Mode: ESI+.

spec = Spectrum(id="F1", charge="1+", parent_mz=444.1873, peaks={285.1133: (40.3, "C17H17O4+ loss of C3H13NO6"), 303.1237: (53.5, "C17H19O5+ loss of C3H11NO5"), 317.1022: (36.5, "C17H17O6+ loss of C3H13NO4"), 331.1181: (70.1, "C18H19O6+ loss of C2H11NO4"), 349.1289: (71.1, "C18H21O7+ loss of C2H9NO3"), 359.1120: (40.9, "C19H19O7+ loss of CH11NO3"), 363.1454: (53.5, "C19H23O7+ loss of CH7NO3"), 377.1239: (64.2, "C19H21O8+ loss of CH9NO2"), 381.1589: 47.4, 391.1385: (59.9, "C20H23O8+ loss of 2 H2O + NH3"), 395.1360: 49.6, 403.1353: 39.3, 409.1501: (100.0, "C20H25O9+ loss of H2O + NH3"), 427.1620: 43.8})
Annotation: C20H30NO10+; most likely C20H26O10 as [M+NH4]+. No structure assigned. Estimated probability 0.96. Retention time: 310 s.

spec = Spectrum(id="F2", charge="1+", parent_mz=414.1762, peaks={259.0966: 34.1, 273.1125: (51.5, "C16H17O4+ loss of C3H11NO5"), 287.1237: 30.6, 301.1078: (52.1, "C17H17O5+ loss of C2H11NO4"), 319.1183: (66.2, "C17H19O6+ loss of C2H9NO3"), 333.1335: (60.9, "C18H21O6+ loss of CH7NO3"), 347.1131: (50.1, "C18H19O7+ loss of CH9NO2"), 351.1451: (61.5, "C18H23O7+ loss of CH5NO2"), 361.1256: 43.1, 361.1665: 34.2, 365.1235: (53.7, "C18H21O8+ loss of CH7NO"), 379.1391: (100.0, "C19H23O8+ loss of H2O + NH3"), 379.1774: 53.9, 397.1484: (59.2, "C19H25O9+ loss of NH3")})
Annotation: C19H28NO9+; most likely C19H24O9 as [M+NH4]+. No structure assigned. Estimated probability 0.98. Retention time: 318 s.

spec = Spectrum(id="F3", charge="1+", parent_mz=367.1392, peaks={171.1172: (16.4, "C13H15+ loss of C5H8O8"), 173.0967: (17.3, "C12H13O+ loss of C6H10O7"), 201.0918: (17.5, "C13H13O2+ loss of C5H10O6"), 215.1067: (27.2, "C14H15O2+ loss of C4H8O6"), 229.0863: (17.6, "C14H13O3+ loss of C4H10O5"), 243.1017: (26.7, "C15H15O3+ loss of C3H8O5"), 257.1172: (17.5, "C16H17O3+ loss of C2H6O5"), 261.1133: (19.9, "C15H17O4+ loss of C3H6O4"), 289.1086: 30.5, 303.1242: (29.1, "C17H19O5+ loss of CH2O2 + H2O"), 321.1352: 25.1, 335.1202: 27.7, 349.1298: (34.7, "C18H21O7+ loss of H2O"), 367.1398: (100.0, "C18H23O8+ precursor")})
Annotation: C18H23O8+; most likely C18H22O8 as [M+H]+. No structure assigned. Estimated probability 0.96. Retention time: 288 s.

spec = Spectrum(id="F4", charge="1+", parent_mz=414.1760, peaks={231.1025: (23.7, "C14H15O3+ loss of C5H13NO6"), 259.0974: 31.5, 273.1126: (33.3, "C16H17O4+ loss of C3H11NO5"), 287.1280: (30.5, "C17H19O4+ loss of C2H9NO5"), 301.1077: (37.8, "C17H17O5+ loss of C2H11NO4"), 315.1231: (29.2, "C18H19O5+ loss of CH9NO4"), 319.1183: (37.0, "C17H19O6+ loss of C2H9NO3"), 333.1339: (66.2, "C18H21O6+ loss of CH7NO3"), 347.1132: (44.9, "C18H19O7+ loss of CH9NO2"), 351.1448: (42.6, "C18H23O7+ loss of CH5NO2"), 361.1285: (47.2, "C19H21O7+ loss of 2 H2O + NH3"), 365.1228: (34.0, "C18H21O8+ loss of CH7NO"), 379.1395: (100.0, "C19H23O8+ loss of H2O + NH3"), 397.1505: (64.6, "C19H25O9+ loss of NH3")})
Annotation: C19H28NO9+; most likely C19H24O9 as [M+NH4]+. No structure assigned. Estimated probability 0.96. Retention time: 288 s.

spec = Spectrum(id="F5", charge="1+", parent_mz=381.1552, peaks={215.1069: (29.4, "C14H15O2+ loss of C5H10O6"), 229.1225: (26.0, "C15H17O2+ loss of C4H8O6"), 243.1019: (29.5, "C15H15O3+ loss of C4H10O5"), 257.1179: (32.3, "C16H17O3+ loss of C3H8O5"), 275.1287: (21.5, "C16H19O4+ loss of C3H6O4"), 285.1126: (25.7, "C17H17O4+ loss of C2H8O4"), 289.1091: 21.5, 303.1246: 34.8, 317.1397: (35.2, "C18H21O5+ loss of CH2O2 + H2O"), 331.1198: 21.3, 345.1339: (22.4, "C19H21O6+ loss of 2 H2O"), 349.1358: 30.3, 363.1464: 32.5, 381.1563: (100.0, "C19H25O8+ precursor")})
Annotation: C19H25O8+; most likely C19H24O8 as [M+H]+. No structure assigned. Estimated probability 0.91. Retention time: 306 s.

spec = Spectrum(id="F6", charge="1+", parent_mz=384.1656, peaks={261.1128: (31.7, "C15H17O4+ loss of C3H9NO4"), 289.1079: (45.9, "C16H17O5+ loss of C2H9NO3"), 303.1233: (50.8, "C17H19O5+ loss of CH7NO3"), 303.1599: 32.6, 307.1181: (34.1, "C16H19O6+ loss of C2H7NO2"), 317.1026: (30.7, "C17H17O6+ loss of CH9NO2"), 321.1339: (54.3, "C17H21O6+ loss of CH5NO2"), 331.1549: 36.6, 335.1138: (38.4, "C17H19O7+ loss of CH7NO"), 349.1286: (100.0, "C18H21O7+ loss of H2O + NH3"), 349.1663: 57.4, 352.1407: (33.1, "C17H22NO7+ loss of CH4O"), 367.1367: 68.3, 367.1820: 34.6})
Annotation: Ion formula C18H26NO8+; adduct and structure open. Estimated probability 1.00. Retention time: 317 s.

spec = Spectrum(id="F7", charge="1+", parent_mz=398.1811, peaks={257.1181: (32.9, "C16H17O3+ loss of C3H11NO5"), 303.1233: (44.1, "C17H19O5+ loss of C2H9NO3"), 317.1388: (60.2, "C18H21O5+ loss of CH7NO3"), 320.1149: 37.4, 335.1122: (37.5, "C17H19O7+ loss of C2H9NO"), 335.1502: (45.0, "C18H23O6+ loss of CH5NO2"), 345.1338: (53.8, "C19H21O6+ loss of 2 H2O + NH3"), 363.1069: 41.9, 363.1448: (100.0, "C19H23O7+ loss of H2O + NH3"), 366.1142: 42.4, 380.1319: 37.4, 381.1171: 34.0, 381.1573: 71.3, 398.1838: (52.5, "C19H28NO8+ precursor")})
Annotation: Ion formula C19H28NO8+; adduct and structure open. Estimated probability 1.00. Retention time: 280 s.

spec = Spectrum(id="F8", charge="1+", parent_mz=397.1499, peaks={227.1078: (29.8, "C15H15O2+ loss of C4H10O7"), 245.1171: (32.9, "C15H17O3+ loss of C4H8O6"), 255.1023: (30.6, "C16H15O3+ loss of C3H10O6"), 259.0964: (33.8, "C15H15O4+ loss of C4H10O5"), 273.1135: (42.5, "C16H17O4+ loss of C3H8O5"), 287.1283: (30.0, "C17H19O4+ loss of C2H6O5"), 301.1080: (51.7, "C17H17O5+ loss of C2H8O4"), 319.1190: (38.1, "C17H19O6+ loss of C2H6O3"), 333.1346: (33.9, "C18H21O6+ loss of CH2O2 + H2O"), 347.1144: 36.1, 361.1289: (31.0, "C19H21O7+ loss of 2 H2O"), 365.1302: 49.1, 379.1387: (40.8, "C19H23O8+ loss of H2O"), 397.1513: (100.0, "C19H25O9+ precursor")})
Annotation: C19H25O9+; most likely C19H24O9 as [M+H]+. No structure assigned. Estimated probability 0.97. Retention time: 299 s.

spec = Spectrum(id="F9", charge="1+", parent_mz=421.1488, peaks={175.0758: (5.1, "C11H11O2+"), 211.1121: (5.5, "C15H15O+"), 253.1226: (5.2, "C17H17O2+ loss of C4H8O7"), 269.1180: (6.5, "C17H17O3+ loss of C4H8O6"), 315.1251: 6.5, 343.1218: 9.6, 357.1335: (6.3, "C20H21O6+ loss of CH2O2 + H2O"), 361.1331: 5.1, 375.1472: 6.0, 385.1300: (6.4, "C21H21O7+ loss of 2 H2O"), 389.1273: 11.8, 403.1384: (16.5, "C21H23O8+ loss of H2O"), 403.1827: 6.9, 421.1496: (100.0, "C21H25O9+ precursor")})
Annotation: Ion formula C21H25O9+; adduct and structure open. Estimated probability 0.97. Retention time: 290 s.

spec = Spectrum(id="F10", charge="1+", parent_mz=397.1498, peaks={213.0915: (28.2, "C14H13O2+ loss of C5H12O7"), 245.1173: (30.8, "C15H17O3+ loss of C4H8O6"), 255.1015: (29.3, "C16H15O3+ loss of C3H10O6"), 259.0964: (31.7, "C15H15O4+ loss of C4H10O5"), 273.1126: (37.8, "C16H17O4+ loss of C3H8O5"), 291.1230: (27.0, "C16H19O5+ loss of C3H6O4"), 301.1076: (41.2, "C17H17O5+ loss of C2H8O4"), 319.1185: (47.7, "C17H19O6+ loss of C2H6O3"), 333.1346: (37.1, "C18H21O6+ loss of CH2O2 + H2O"), 347.1118: (31.8, "C18H19O7+ loss of CH6O2"), 351.1450: (27.0, "C18H23O7+ loss of CH2O2"), 365.1322: 34.3, 379.1394: (46.3, "C19H23O8+ loss of H2O"), 397.1508: (100.0, "C19H25O9+ precursor")})
Annotation: Ion formula C19H25O9+; adduct and structure open. Estimated probability 1.00. Retention time: 293 s.

spec = Spectrum(id="F11", charge="1+", parent_mz=398.1811, peaks={215.1064: (22.5, "C14H15O2+ loss of C5H13NO6"), 257.1172: (21.8, "C16H17O3+ loss of C3H11NO5"), 275.1282: (23.2, "C16H19O4+ loss of C3H9NO4"), 285.1128: (23.4, "C17H17O4+ loss of C2H11NO4"), 299.1288: (21.2, "C18H19O4+ loss of CH9NO4"), 303.1238: (36.4, "C17H19O5+ loss of C2H9NO3"), 317.1394: (48.3, "C18H21O5+ loss of CH7NO3"), 321.1346: (25.1, "C17H21O6+ loss of C2H7NO2"), 331.1187: (27.7, "C18H19O6+ loss of CH9NO2"), 335.1502: (43.3, "C18H23O6+ loss of CH5NO2"), 345.1338: (38.2, "C19H21O6+ loss of 2 H2O + NH3"), 349.1289: (29.9, "C18H21O7+ loss of CH7NO"), 363.1450: (100.0, "C19H23O7+ loss of H2O + NH3"), 381.1554: (66.6, "C19H25O8+ loss of NH3")})
Annotation: C19H28NO8+; most likely C19H24O8 as [M+NH4]+. No structure assigned. Estimated probability 0.97. Retention time: 319 s.

spec = Spectrum(id="F12", charge="1+", parent_mz=384.1655, peaks={275.1283: (29.9, "C16H19O4+ loss of C2H7NO4"), 289.1077: (42.0, "C16H17O5+ loss of C2H9NO3"), 303.1232: (45.8, "C17H19O5+ loss of CH7NO3"), 303.1597: 29.4, 317.1025: (31.9, "C17H17O6+ loss of CH9NO2"), 321.1342: (60.7, "C17H21O6+ loss of CH5NO2"), 331.1183: (30.9, "C18H19O6+ loss of 2 H2O + NH3"), 331.1506: 33.4, 335.1136: (34.1, "C17H19O7+ loss of CH7NO"), 349.1287: (100.0, "C18H21O7+ loss of H2O + NH3"), 349.1661: 68.5, 352.1398: (41.2, "C17H22NO7+ loss of CH4O"), 367.1390: (79.5, "C18H23O8+ loss of NH3"), 367.1774: 46.7})
Annotation: Ion formula C18H26NO8+; adduct and structure open. Estimated probability 1.00. Retention time: 324 s.

spec = Spectrum(id="F13", charge="1+", parent_mz=398.1814, peaks={215.1081: 24.9, 243.1027: 24.8, 299.1275: (25.0, "C18H19O4+ loss of CH9NO4"), 303.1235: (37.5, "C17H19O5+ loss of C2H9NO3"), 317.1389: (49.4, "C18H21O5+ loss of CH7NO3"), 320.1154: 30.5, 335.1128: (24.6, "C17H19O7+ loss of C2H9NO"), 335.1497: (44.2, "C18H23O6+ loss of CH5NO2"), 345.1335: (54.0, "C19H21O6+ loss of 2 H2O + NH3"), 348.1100: 25.8, 363.1068: 30.2, 363.1450: (100.0, "C19H23O7+ loss of H2O + NH3"), 366.1140: 29.7, 381.1577: 77.0})
Annotation: C19H28NO8+; most likely C19H24O8 as [M+NH4]+. No structure assigned. Estimated probability 0.97. Retention time: 295 s.

spec = Spectrum(id="F14", charge="1+", parent_mz=384.1653, peaks={215.1071: (26.9, "C14H15O2+ loss of C4H11NO6"), 243.1014: (26.7, "C15H15O3+ loss of C3H11NO5"), 289.1081: (39.3, "C16H17O5+ loss of C2H9NO3"), 303.1232: (57.0, "C17H19O5+ loss of CH7NO3"), 321.1339: (66.5, "C17H21O6+ loss of CH5NO2"), 331.1183: (47.0, "C18H19O6+ loss of 2 H2O + NH3"), 334.1312: 28.0, 335.1142: (27.7, "C17H19O7+ loss of CH7NO"), 349.1284: (100.0, "C18H21O7+ loss of H2O + NH3"), 349.1660: 39.4, 352.1404: (42.4, "C17H22NO7+ loss of CH4O"), 366.1589: 32.7, 367.1381: (92.8, "C18H23O8+ loss of NH3"), 384.1704: 34.5})
Annotation: Ion formula C18H26NO8+; adduct and structure open. Estimated probability 1.00. Retention time: 281 s.

spec = Spectrum(id="F15", charge="1+", parent_mz=351.1444, peaks={157.1013: (17.6, "C12H13+ loss of C6H10O7"), 185.0962: (16.8, "C13H13O+ loss of C5H10O6"), 199.1121: (19.5, "C14H15O+ loss of C4H8O6"), 227.1068: (21.9, "C15H15O2+ loss of C3H8O5"), 245.1176: (26.5, "C15H17O3+ loss of C3H6O4"), 259.1336: (17.4, "C16H19O3+ loss of C2H4O4"), 273.1131: (28.3, "C16H17O4+ loss of C2H6O3"), 287.1279: (30.1, "C17H19O4+ loss of CH2O2 + H2O"), 291.1249: 23.9, 305.1393: (28.9, "C17H21O5+ loss of CH2O2"), 315.1230: (18.2, "C18H19O5+ loss of 2 H2O"), 319.1234: 17.8, 333.1347: (36.9, "C18H21O6+ loss of H2O"), 351.1444: (100.0, "C18H23O7+ precursor")})
Annotation: Ion formula C18H23O7+; adduct and structure open. Estimated probability 1.00. Retention time: 323 s.

spec = Spectrum(id="F16", charge="1+", parent_mz=400.1604, peaks={259.0969: (38.2, "C15H15O4+ loss of C3H11NO5"), 287.0926: (35.9, "C16H15O5+ loss of C2H11NO4"), 287.1282: (40.0, "C17H19O4+ loss of CH7NO5"), 305.1027: (56.8, "C16H17O6+ loss of C2H9NO3"), 319.1182: (69.5, "C17H19O6+ loss of CH7NO3"), 319.1547: 49.6, 337.1294: (72.2, "C17H21O7+ loss of CH5NO2"), 347.1157: 36.7, 347.1495: 49.2, 351.1082: (50.9, "C17H19O8+ loss of CH7NO"), 365.1235: (100.0, "C18H21O8+ loss of H2O + NH3"), 365.1610: 70.0, 383.1291: 67.6, 383.1790: 48.6})
Annotation: Ion formula C18H26NO9+; adduct and structure open. Estimated probability 1.00. Retention time: 300 s.

spec = Spectrum(id="F17", charge="1+", parent_mz=367.1393, peaks={201.0913: (26.5, "C13H13O2+ loss of C5H10O6"), 215.1072: (26.7, "C14H15O2+ loss of C4H8O6"), 229.0867: (27.1, "C14H13O3+ loss of C4H10O5"), 229.1224: (28.6, "C15H17O2+ loss of C3H6O6"), 243.1015: (27.8, "C15H15O3+ loss of C3H8O5"), 261.1115: (28.4, "C15H17O4+ loss of C3H6O4"), 271.0975: (24.2, "C16H15O4+ loss of C2H8O4"), 275.1287: (23.8, "C16H19O4+ loss of C2H4O4"), 289.1078: (39.5, "C16H17O5+ loss of C2H6O3"), 303.1239: (22.6, "C17H19O5+ loss of CH2O2 + H2O"), 321.1344: (22.6, "C17H21O6+ loss of CH2O2"), 349.1291: (30.9, "C18H21O7+ loss of H2O"), 349.1663: 25.9, 367.1380: (100.0, "C18H23O8+ precursor")})
Annotation: Ion formula C18H23O8+; adduct and structure open. Estimated probability 1.00. Retention time: 322 s.

spec = Spectrum(id="F18", charge="1+", parent_mz=381.1551, peaks={201.0915: (21.7, "C13H13O2+ loss of C6H12O6"), 215.1078: (25.0, "C14H15O2+ loss of C5H10O6"), 229.1226: (23.9, "C15H17O2+ loss of C4H8O6"), 243.1016: (26.0, "C15H15O3+ loss of C4H10O5"), 257.1175: (27.5, "C16H17O3+ loss of C3H8O5"), 275.1288: (25.3, "C16H19O4+ loss of C3H6O4"), 285.1132: (25.9, "C17H17O4+ loss of C2H8O4"), 303.1247: 33.4, 317.1393: (31.4, "C18H21O5+ loss of CH2O2 + H2O"), 331.1192: (20.8, "C18H19O6+ loss of CH6O2"), 345.1341: (22.7, "C19H21O6+ loss of 2 H2O"), 349.1337: 28.9, 363.1447: (36.2, "C19H23O7+ loss of H2O"), 381.1552: (100.0, "C19H25O8+ precursor")})
Annotation: C19H25O8+; most likely C19H24O8 as [M+H]+. No structure assigned. Estimated probability 0.91. Retention time: 318 s.

spec = Spectrum(id="F19", charge="1+", parent_mz=398.1812, peaks={215.1075: (31.0, "C14H15O2+ loss of C5H13NO6"), 229.1230: (26.9, "C15H17O2+ loss of C4H11NO6"), 275.1281: (26.7, "C16H19O4+ loss of C3H9NO4"), 285.1131: (30.2, "C17H17O4+ loss of C2H11NO4"), 299.1278: (29.8, "C18H19O4+ loss of CH9NO4"), 303.1229: (43.5, "C17H19O5+ loss of C2H9NO3"), 317.1389: (55.4, "C18H21O5+ loss of CH7NO3"), 335.1497: (44.8, "C18H23O6+ loss of CH5NO2"), 345.1341: (42.8, "C19H21O6+ loss of 2 H2O + NH3"), 363.1071: 27.2, 363.1448: (100.0, "C19H23O7+ loss of H2O + NH3"), 366.1148: 28.7, 381.1559: (79.6, "C19H25O8+ loss of NH3"), 398.1872: 31.6})
Annotation: C19H28NO8+; most likely C19H24O8 as [M+NH4]+. No structure assigned. Estimated probability 0.97. Retention time: 306 s.

spec = Spectrum(id="F20", charge="1+", parent_mz=423.1649, peaks={89.0599: (50.1, "C4H9O2+"), 133.0862: (32.6, "C6H13O3+"), 215.1067: (16.5, "C14H15O2+"), 225.0923: 17.3, 239.1072: (15.8, "C16H15O2+ loss of C5H12O7"), 281.1177: (16.7, "C18H17O3+ loss of C3H10O6"), 299.1290: (20.3, "C18H19O4+ loss of C3H8O5"), 327.1240: (24.4, "C19H19O5+ loss of C2H8O4"), 345.1363: 19.2, 373.1324: 15.9, 387.1447: (17.6, "C21H23O7+ loss of 2 H2O"), 391.1483: 27.2, 405.1601: 31.0, 423.1674: (100.0, "C21H27O9+ precursor")})
Annotation: Ion formula C21H27O9+; adduct and structure open. Estimated probability 0.94. Retention time: 315 s.

spec = Spectrum(id="F21", charge="1+", parent_mz=397.1500, peaks={157.1012: (28.1, "C12H13+"), 213.0919: (27.5, "C14H13O2+ loss of C5H12O7"), 241.0858: 29.9, 255.1018: (32.4, "C16H15O3+ loss of C3H10O6"), 259.0961: (35.5, "C15H15O4+ loss of C4H10O5"), 273.1128: (48.1, "C16H17O4+ loss of C3H8O5"), 287.1289: (29.7, "C17H19O4+ loss of C2H6O5"), 301.1078: (44.1, "C17H17O5+ loss of C2H8O4"), 319.1189: (54.2, "C17H19O6+ loss of C2H6O3"), 333.1347: (28.7, "C18H21O6+ loss of CH2O2 + H2O"), 347.1148: 29.4, 351.1442: (27.2, "C18H23O7+ loss of CH2O2"), 379.1357: 38.3, 397.1501: (100.0, "C19H25O9+ precursor")})
Annotation: Ion formula C19H25O9+; adduct and structure open. Estimated probability 1.00. Retention time: 311 s.

spec = Spectrum(id="F22", charge="1+", parent_mz=426.1758, peaks={285.1126: (41.1, "C17H17O4+ loss of C3H11NO5"), 299.1281: (27.6, "C18H19O4+ loss of C2H9NO5"), 313.1071: (31.6, "C18H17O5+ loss of C2H11NO4"), 327.1228: (37.3, "C19H19O5+ loss of CH9NO4"), 331.1182: (38.7, "C18H19O6+ loss of C2H9NO3"), 345.1341: (55.8, "C19H21O6+ loss of CH7NO3"), 348.1107: 26.1, 349.1297: (32.4, "C18H21O7+ loss of C2H7NO2"), 359.1132: (37.7, "C19H19O7+ loss of CH9NO2"), 363.1454: (50.6, "C19H23O7+ loss of CH5NO2"), 373.1282: (50.2, "C20H21O7+ loss of 2 H2O + NH3"), 391.1389: (100.0, "C20H23O8+ loss of H2O + NH3"), 408.1315: 28.5, 409.1500: (86.3, "C20H25O9+ loss of NH3")})
Annotation: Ion formula C20H28NO9+; adduct and structure open. Estimated probability 1.00. Retention time: 280 s.

spec = Spectrum(id="F23", charge="1+", parent_mz=384.1654, peaks={196.0973: (100.0, "C10H14NO3+ loss of C8H12O5"), 289.1078: (39.2, "C16H17O5+ loss of C2H9NO3"), 303.1235: (45.7, "C17H19O5+ loss of CH7NO3"), 317.1031: (25.3, "C17H17O6+ loss of CH9NO2"), 321.1342: (54.0, "C17H21O6+ loss of CH5NO2"), 331.1249: 25.7, 331.1554: 25.6, 335.1130: (27.7, "C17H19O7+ loss of CH7NO"), 349.1286: (89.8, "C18H21O7+ loss of H2O + NH3"), 349.1656: 36.4, 352.1397: (32.4, "C17H22NO7+ loss of CH4O"), 366.1571: 27.7, 367.1398: (77.7, "C18H23O8+ loss of NH3"), 384.1665: (25.3, "C18H26NO8+ precursor")})
Annotation: Ion formula C18H26NO8+; adduct and structure open. Estimated probability 1.00. Retention time: 300 s.

spec = Spectrum(id="F24", charge="1+", parent_mz=379.1390, peaks={227.1075: (11.9, "C15H15O2+ loss of C4H8O6"), 255.1022: (12.0, "C16H15O3+ loss of C3H8O5"), 255.1384: (11.3, "C17H19O2+ loss of C2H4O6"), 273.1134: (11.4, "C16H17O4+ loss of C3H6O4"), 287.1296: 12.2, 301.1082: (12.5, "C17H17O5+ loss of C2H6O3"), 315.1241: (10.0, "C18H19O5+ loss of CH2O2 + H2O"), 315.1600: 11.5, 333.1344: (13.0, "C18H21O6+ loss of CH2O2"), 347.1168: 10.1, 347.1614: 11.4, 361.1290: (15.8, "C19H21O7+ loss of H2O"), 361.1683: 14.6, 379.1379: (100.0, "C19H23O8+ precursor")})
Annotation: Ion formula C19H23O8+; adduct and structure open. Estimated probability 0.99. Retention time: 319 s.

spec = Spectrum(id="F25", charge="1+", parent_mz=379.1389, peaks={89.0599: (39.0, "C4H9O2+"), 133.0862: (27.8, "C6H13O3+"), 177.1126: (10.3, "C8H17O4+"), 227.1073: (11.4, "C15H15O2+ loss of C4H8O6"), 255.1026: (10.6, "C16H15O3+ loss of C3H8O5"), 273.1130: (13.6, "C16H17O4+ loss of C3H6O4"), 287.1298: 10.9, 301.1088: 12.8, 315.1240: (11.3, "C18H19O5+ loss of CH2O2 + H2O"), 347.1241: 10.2, 347.1626: 11.1, 361.1279: (19.1, "C19H21O7+ loss of H2O"), 361.1697: 12.9, 379.1389: (100.0, "C19H23O8+ precursor")})
Annotation: Ion formula C19H23O8+; adduct and structure open. Estimated probability 1.00. Retention time: 301 s.

spec = Spectrum(id="F26", charge="1+", parent_mz=384.1655, peaks={243.1022: (23.2, "C15H15O3+ loss of C3H11NO5"), 261.1133: (21.8, "C15H17O4+ loss of C3H9NO4"), 271.0965: (23.8, "C16H15O4+ loss of C2H11NO4"), 275.1281: (23.8, "C16H19O4+ loss of C2H7NO4"), 289.1079: (22.8, "C16H17O5+ loss of C2H9NO3"), 303.1232: (47.7, "C17H19O5+ loss of CH7NO3"), 321.1338: (43.6, "C17H21O6+ loss of CH5NO2"), 331.1182: (31.8, "C18H19O6+ loss of 2 H2O + NH3"), 331.1548: 22.7, 349.1288: (100.0, "C18H21O7+ loss of H2O + NH3"), 349.1660: 25.9, 352.1399: (25.3, "C17H22NO7+ loss of CH4O"), 367.1378: 70.5, 384.1671: (30.4, "C18H26NO8+ precursor")})
Annotation: Ion formula C18H26NO8+; adduct and structure open. Estimated probability 1.00. Retention time: 287 s.

spec = Spectrum(id="F27", charge="1+", parent_mz=414.1761, peaks={259.0967: 29.2, 273.1128: (41.4, "C16H17O4+ loss of C3H11NO5"), 287.1279: (31.8, "C17H19O4+ loss of C2H9NO5"), 301.1080: (43.0, "C17H17O5+ loss of C2H11NO4"), 319.1183: (60.3, "C17H19O6+ loss of C2H9NO3"), 333.1337: (57.2, "C18H21O6+ loss of CH7NO3"), 337.1281: (29.8, "C17H21O7+ loss of C2H7NO2"), 347.1134: (42.9, "C18H19O7+ loss of CH9NO2"), 351.1448: (51.4, "C18H23O7+ loss of CH5NO2"), 361.1286: (58.7, "C19H21O7+ loss of 2 H2O + NH3"), 365.1234: (41.1, "C18H21O8+ loss of CH7NO"), 379.1395: (100.0, "C19H23O8+ loss of H2O + NH3"), 379.1832: 31.5, 397.1489: (60.1, "C19H25O9+ loss of NH3")})
Annotation: C19H28NO9+; most likely C19H24O9 as [M+NH4]+. No structure assigned. Estimated probability 0.99. Retention time: 312 s.

spec = Spectrum(id="F28", charge="1+", parent_mz=444.1870, peaks={117.0548: (100.0, "C5H9O3+"), 285.1125: (13.9, "C17H17O4+ loss of C3H13NO6"), 289.1079: 18.3, 303.1234: (20.0, "C17H19O5+ loss of C3H11NO5"), 331.1184: (26.2, "C18H19O6+ loss of C2H11NO4"), 349.1290: (24.2, "C18H21O7+ loss of C2H9NO3"), 363.1452: (24.4, "C19H23O7+ loss of CH7NO3"), 377.1236: (25.8, "C19H21O8+ loss of CH9NO2"), 381.1560: (18.6, "C19H25O8+ loss of CH5NO2"), 391.1376: 21.9, 395.1345: (18.9, "C19H23O9+ loss of CH7NO"), 403.1361: 14.8, 409.1501: (27.4, "C20H25O9+ loss of H2O + NH3"), 427.1650: 15.1})
Annotation: C20H30NO10+; most likely C20H26O10 as [M+NH4]+. No structure assigned. Estimated probability 0.98. Retention time: 316 s.

spec = Spectrum(id="F29", charge="1+", parent_mz=398.1812, peaks={215.1074: (23.8, "C14H15O2+ loss of C5H13NO6"), 257.1180: (32.6, "C16H17O3+ loss of C3H11NO5"), 285.1131: (33.9, "C17H17O4+ loss of C2H11NO4"), 303.1235: (46.2, "C17H19O5+ loss of C2H9NO3"), 317.1394: (52.2, "C18H21O5+ loss of CH7NO3"), 321.1351: 26.1, 331.1183: (32.5, "C18H19O6+ loss of CH9NO2"), 335.1494: (43.4, "C18H23O6+ loss of CH5NO2"), 345.1335: (51.3, "C19H21O6+ loss of 2 H2O + NH3"), 345.1714: 24.1, 349.1296: (29.7, "C18H21O7+ loss of CH7NO"), 363.1442: (100.0, "C19H23O7+ loss of H2O + NH3"), 363.1822: 25.5, 381.1549: (85.2, "C19H25O8+ loss of NH3")})
Annotation: C19H28NO8+; most likely C19H24O8 as [M+NH4]+. No structure assigned. Estimated probability 0.96. Retention time: 324 s.

spec = Spectrum(id="F30", charge="1+", parent_mz=414.1761, peaks={255.1025: (30.1, "C16H15O3+ loss of C3H13NO6"), 273.1125: (53.3, "C16H17O4+ loss of C3H11NO5"), 287.1281: (37.7, "C17H19O4+ loss of C2H9NO5"), 301.1073: (40.1, "C17H17O5+ loss of C2H11NO4"), 315.1234: (35.5, "C18H19O5+ loss of CH9NO4"), 319.1180: (57.2, "C17H19O6+ loss of C2H9NO3"), 333.1337: (52.0, "C18H21O6+ loss of CH7NO3"), 337.1298: (34.1, "C17H21O7+ loss of C2H7NO2"), 347.1132: (52.2, "C18H19O7+ loss of CH9NO2"), 351.1447: (59.6, "C18H23O7+ loss of CH5NO2"), 361.1290: (57.3, "C19H21O7+ loss of 2 H2O + NH3"), 365.1250: 40.9, 379.1394: (100.0, "C19H23O8+ loss of H2O + NH3"), 397.1502: (65.3, "C19H25O9+ loss of NH3")})
Annotation: C19H28NO9+; most likely C19H24O9 as [M+NH4]+. No structure assigned. Estimated probability 0.95. Retention time: 300 s.

spec = Spectrum(id="F31", charge="1+", parent_mz=397.1500, peaks={213.0911: (27.5, "C14H13O2+ loss of C5H12O7"), 227.1078: (29.3, "C15H15O2+ loss of C4H10O7"), 231.1022: (31.0, "C14H15O3+ loss of C5H10O6"), 241.0870: 30.6, 259.0969: (34.1, "C15H15O4+ loss of C4H10O5"), 273.1128: (42.2, "C16H17O4+ loss of C3H8O5"), 287.1287: (27.4, "C17H19O4+ loss of C2H6O5"), 301.1078: (41.7, "C17H17O5+ loss of C2H8O4"), 319.1185: (53.3, "C17H19O6+ loss of C2H6O3"), 333.1343: (30.6, "C18H21O6+ loss of CH2O2 + H2O"), 337.1284: (28.0, "C17H21O7+ loss of C2H4O2"), 347.1143: 32.2, 379.1366: 39.2, 397.1475: (100.0, "C19H25O9+ precursor")})
Annotation: Ion formula C19H25O9+; adduct and structure open. Estimated probability 1.00. Retention time: 317 s.

spec = Spectrum(id="F32", charge="1+", parent_mz=414.1761, peaks={259.0970: 24.7, 273.1125: (38.5, "C16H17O4+ loss of C3H11NO5"), 301.1076: (35.9, "C17H17O5+ loss of C2H11NO4"), 315.1228: (30.5, "C18H19O5+ loss of CH9NO4"), 319.1182: (42.3, "C17H19O6+ loss of C2H9NO3"), 333.1340: (52.3, "C18H21O6+ loss of CH7NO3"), 337.1289: (24.7, "C17H21O7+ loss of C2H7NO2"), 347.1133: (36.3, "C18H19O7+ loss of CH9NO2"), 351.1452: (34.0, "C18H23O7+ loss of CH5NO2"), 361.1287: (52.7, "C19H21O7+ loss of 2 H2O + NH3"), 365.1248: (37.9, "C18H21O8+ loss of CH7NO"), 379.1008: 28.4, 379.1400: (100.0, "C19H23O8+ loss of H2O + NH3"), 397.1500: (49.2, "C19H25O9+ loss of NH3")})
Annotation: C19H28NO9+; most likely C19H24O9 as [M+NH4]+. No structure assigned. Estimated probability 0.95. Retention time: 282 s.

spec = Spectrum(id="F33", charge="1+", parent_mz=367.1394, peaks={201.0913: (26.9, "C13H13O2+ loss of C5H10O6"), 215.1072: (25.6, "C14H15O2+ loss of C4H8O6"), 229.0866: (20.4, "C14H13O3+ loss of C4H10O5"), 229.1224: (21.1, "C15H17O2+ loss of C3H6O6"), 243.1022: (28.4, "C15H15O3+ loss of C3H8O5"), 261.1132: (33.1, "C15H17O4+ loss of C3H6O4"), 289.1078: (33.1, "C16H17O5+ loss of C2H6O3"), 303.1239: (29.0, "C17H19O5+ loss of CH2O2 + H2O"), 321.1347: (23.2, "C17H21O6+ loss of CH2O2"), 331.1547: 22.0, 335.1121: (21.9, "C17H19O7+ loss of CH4O"), 349.1290: (38.8, "C18H21O7+ loss of H2O"), 349.1688: 21.1, 367.1387: (100.0, "C18H23O8+ precursor")})
Annotation: Ion formula C18H23O8+; adduct and structure open. Estimated probability 1.00. Retention time: 307 s.

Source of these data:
Source given for the study: environmental samples
Acquired on: Q Exactive
Method: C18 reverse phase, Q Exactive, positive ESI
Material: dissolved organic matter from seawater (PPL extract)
Extract: solid phase extraction (PPL), methanol
Setting: Station M
Dataset: Lab ETNP 2017 and 2018
Tags: DOM, marine metabolomes
Repository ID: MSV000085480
